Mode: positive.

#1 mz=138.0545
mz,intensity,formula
55.933,14,
65.038,54,C5H5+
81.938,75,
92.049,84,C6H6N+
96.961,5,
109.943,7,
120.044,100,C7H6NO+
121.047,16,
Call: Composition C7H8NO2+; not identified further. Observed at 280 s.

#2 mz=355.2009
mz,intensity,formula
58.065,100,C3H8N+
60.080,89,C3H10N+
77.037,18,C6H5+
77.048,5,
91.052,15,
95.069,6,
103.053,46,
104.058,5,
107.048,9,
118.064,18,
120.080,31,C8H10N+
128.049,81,C9H6N+
130.064,29,C9H8N+
131.049,35,C9H7O+
131.073,39,C9H9N+•
144.083,10,
146.060,91,C9H8NO+
222.127,15,C16H16N+
Call: Composition C21H27N2O3+; not identified further. Observed at 291 s.

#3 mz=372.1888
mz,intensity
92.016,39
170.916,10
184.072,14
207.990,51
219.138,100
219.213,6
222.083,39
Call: Unknown. Observed at 302 s.

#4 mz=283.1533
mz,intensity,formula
173.132,6,C13H17+
189.127,6,C13H17O+
217.122,100,C14H17O2+
229.122,5,C15H17O2+
235.133,76,C14H19O3+
247.133,18,C15H19O3+
265.143,11,C15H21O4+
283.154,33,precursor
Call: C15H23O5+; most likely C15H22O5 as [M+H]+. No structure assigned. Observed at 314 s.

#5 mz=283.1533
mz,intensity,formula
91.055,6,C7H7+
95.084,4,C7H11+
119.085,6,C9H11+
129.071,6,
131.085,27,C10H11+
133.101,5,C10H13+
137.059,9,C8H9O2+
145.101,11,C11H13+
149.059,7,C9H9O2+
161.131,11,C12H17+
171.116,10,C13H15+
173.133,20,C13H17+
175.075,35,
187.075,7,C12H11O2+
189.128,7,C13H17O+
199.112,7,C14H15O+
202.128,4,
217.122,100,C14H17O2+
235.133,31,C14H19O3+
247.132,8,C15H19O3+
Call: C15H23O5+; most likely C15H22O5 as [M+H]+. No structure assigned. Observed at 314 s.

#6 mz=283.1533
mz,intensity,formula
42.041,7,
43.017,7,C2H3O+
55.054,21,C4H7+
67.053,7,
79.053,18,C6H7+
81.068,8,
83.049,7,C5H7O+
91.054,100,C7H7+
93.070,11,C7H9+
103.053,9,
105.069,41,C8H9+
111.042,8,
115.054,17,C9H7+
116.061,13,C9H8+•
117.069,34,C9H9+
119.049,10,C8H7O+
119.084,18,
123.043,8,C7H7O2+
127.053,8,C10H7+
128.062,15,C10H8+•
129.069,25,C10H9+
131.048,7,C9H7O+
131.085,84,C10H11+
141.070,17,C11H9+
142.076,9,
143.085,37,C11H11+
145.064,7,C10H9O+
147.041,10,
147.080,13,C10H11O+
161.096,7,C11H13O+
161.132,13,C12H17+
168.095,7,
171.119,8,
175.075,16,
199.112,14,C14H15O+
204.114,7,
Call: C15H23O5+; most likely C15H22O5 as [M+H]+. No structure assigned. Observed at 314 s.

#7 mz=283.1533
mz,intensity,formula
95.085,4,C7H11+
131.085,5,C10H11+
149.062,4,
185.131,6,C14H17+
205.120,6,
217.122,100,C14H17O2+
235.132,49,C14H19O3+
247.133,16,C15H19O3+
265.144,11,C15H21O4+
283.153,40,precursor
Call: C15H23O5+; most likely C15H22O5 as [M+H]+. No structure assigned. Observed at 316 s.

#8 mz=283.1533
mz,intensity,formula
79.054,14,C6H7+
93.070,10,C7H9+
109.100,9,C8H13+
119.085,22,C9H11+
121.065,11,C8H9O+
129.070,6,C10H9+
131.085,28,C10H11+
133.066,9,
143.083,6,
145.101,10,C11H13+
149.061,7,
149.094,9,
161.059,6,
171.116,12,C13H15+
173.061,5,
173.133,28,C13H17+
175.076,39,
187.111,12,C13H15O+
189.090,14,C12H13O2+
189.126,28,C13H17O+
199.112,11,C14H15O+
204.116,10,
217.122,100,C14H17O2+
219.135,8,
226.143,5,
235.132,24,C14H19O3+
247.132,27,C15H19O3+
Call: C15H23O5+; most likely C15H22O5 as [M+H]+. No structure assigned. Observed at 316 s.

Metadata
Organism: Aspergillus section Flavi
MS platform: Agilent Quadrupole Time-of-Flight LC/MS
Study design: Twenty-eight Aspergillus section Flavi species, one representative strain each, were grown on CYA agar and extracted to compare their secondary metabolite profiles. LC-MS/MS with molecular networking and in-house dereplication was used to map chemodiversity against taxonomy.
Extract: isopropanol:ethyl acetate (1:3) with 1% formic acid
Medium: Czapek yeast agar (CYA)
Material: agar culture plugs
Time: 7 days
Study: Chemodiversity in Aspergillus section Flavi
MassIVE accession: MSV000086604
